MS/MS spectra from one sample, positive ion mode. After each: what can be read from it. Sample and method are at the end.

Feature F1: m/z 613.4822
81.0705	119	C6H9+
109.1025	157
133.1004	125	C10H13+
135.1162	184	C10H15+
149.1306	122
159.1147	101
173.1319	112	C13H17+
261.2198	307	C18H29O+
335.2564	426	C21H35O3+
336.2617	107
337.2685	147
595.4730	179	C39H63O4+ loss of H2O
596.4741	126
613.4854	999	C39H65O5+ precursor
Ion C39H65O5+, likely [M+H]+ of C39H64O5; structure open. Class: Glycerolipids. Elutes at 9.6 min.

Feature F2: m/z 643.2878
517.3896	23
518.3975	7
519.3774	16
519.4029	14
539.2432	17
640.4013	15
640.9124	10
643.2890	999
Unknown. Elutes at 9.7 min.

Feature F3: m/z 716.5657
135.1183	36
203.0526	38
247.2418	44	C18H31+
264.2687	123	C18H34N+
272.2582	131	C16H34NO2+
282.2786	249	C18H36NO+
283.2820	63
300.2901	43	C18H38NO2+
518.4948	80	C34H64NO2+
536.5048	999	C34H66NO3+
537.5079	419
538.5110	72
554.5146	281	C34H68NO4+
555.5159	120
Ion C40H78NO9+, likely [M+H]+ of C40H77NO9; structure open. Elutes at 10.1 min.

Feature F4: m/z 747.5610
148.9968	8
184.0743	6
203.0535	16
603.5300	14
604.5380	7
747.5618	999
Unassigned. Elutes at 9.6 min.

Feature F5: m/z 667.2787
517.2230	221
563.2639	457
564.2680	350
580.2692	358	C36H38NO6+ loss of CHN3O2
581.2777	135	C34H37N4O5+ loss of C3H2O3
589.2418	253	C35H33N4O5+ loss of C2H6O3
607.2518	110	C35H35N4O6+ loss of C2H4O2
621.2731	262	C36H37N4O6+ loss of CH2O2
622.0338	175
622.2747	118
649.2661	999	C37H37N4O7+ loss of H2O
650.2700	493
651.2743	165
667.2783	677	C37H39N4O8+ precursor
Ion C37H39N4O8+, likely [M+H]+ of C37H38N4O8; structure open. Elutes at 8.8 min.
Structure candidates for C37H38N4O8 [M+H]+, most likely first: 0.13 C=CC1=C(C)C2=NC1=CC1=NC(=C(CC)C1=CO)C=C1N=C3C(=C1C)C(=O)OC(O)(C(=O)OC)C3=C1NC(=C2)C(C)C1CCC(=O)OCC | 0.87 not listed

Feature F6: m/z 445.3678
137.0965	70	C9H13O+
149.0961	151	C10H13O+
163.1133	53
165.0910	999	C10H13O2+
166.0939	100
177.0906	114	C11H13O2+
191.1074	84	C12H15O2+
199.1108	52	C14H15O+
203.1063	69	C13H15O2+
205.1270	120
231.1370	54	C15H19O2+
233.1524	49	C15H21O2+
427.3583	52	C29H47O2+ loss of H2O
443.3484	67
The ion is C29H49O3+. Elutes at 8.9 min.

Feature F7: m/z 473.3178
173.0354	24
249.0670	184	C13H14O3P+
250.0744	44
305.1308	639	C17H22O3P+
306.1341	92
361.1931	999	C21H30O3P+
362.1964	281
417.2527	171	C25H38O3P+ loss of C4H8
418.2592	56
473.3111	23
Ion C29H46O3P+, likely [M+H]+ of C29H45O3P; structure open. Class: Benzene and substituted derivatives. Elutes at 9.8 min.
Structure candidates for C29H45O3P [M+H]+, most likely first: 0.25 CC(C)(C)c1ccc(OP(C)(=O)Oc2ccc(C(C)(C)C)cc2C(C)(C)C)c(C(C)(C)C)c1 | 0.14 bis(2,4-ditert-butylphenyl) methyl phosphite, COP(Oc1ccc(C(C)(C)C)cc1C(C)(C)C)Oc1ccc(C(C)(C)C)cc1C(C)(C)C | 0.11 Cc1cc(C(C)(C)C)c(OP(O)Oc2ccc(C(C)(C)C)cc2C(C)(C)C)c(C(C)(C)C)c1 | 0.50 not listed

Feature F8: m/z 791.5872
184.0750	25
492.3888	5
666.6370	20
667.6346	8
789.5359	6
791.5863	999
No annotation. Elutes at 9.6 min.

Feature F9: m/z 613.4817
95.0846	92	C7H11+
107.0852	95	C8H11+
135.1170	92	C10H15+
147.1165	87	C11H15+
149.1314	108	C11H17+
259.2041	94	C18H27O+
261.2246	159
333.2427	110	C21H33O3+
335.2586	383	C21H35O3+
337.2712	140	C21H37O3+
595.4742	186	C39H63O4+ loss of H2O
611.4258	195
611.9244	192
613.4830	999	C39H65O5+ precursor
Ion C39H65O5+, likely [M+H]+ of C39H64O5; structure open. Elutes at 10.2 min.

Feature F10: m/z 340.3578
71.0873	21
88.0757	131	C4H10NO+
203.0460	21
338.3404	81
340.3582	999	C22H46NO+ precursor
The ion is C22H46NO+. Elutes at 10.0 min.
Structure candidates for C22H45NO [M+H]+, most likely first: 0.22 Docosanamide, CCCCCCCCCCCCCCCCCCCCCC(N)=O | 0.06 4-octadecylmorpholine, CCCCCCCCCCCCCCCCCCN1CCOCC1 | 0.04 4-(16-methylheptadecyl)morpholine, CC(C)CCCCCCCCCCCCCCCN1CCOCC1 | 0.68 not listed

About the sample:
Source given for the study: food metagenome
Instrument: maXis
Treatment: raw
Method: dilution 1x
Material: blueberry
Extract: ethanol
Project: GFOP - Food - Plate16 fruit/veg
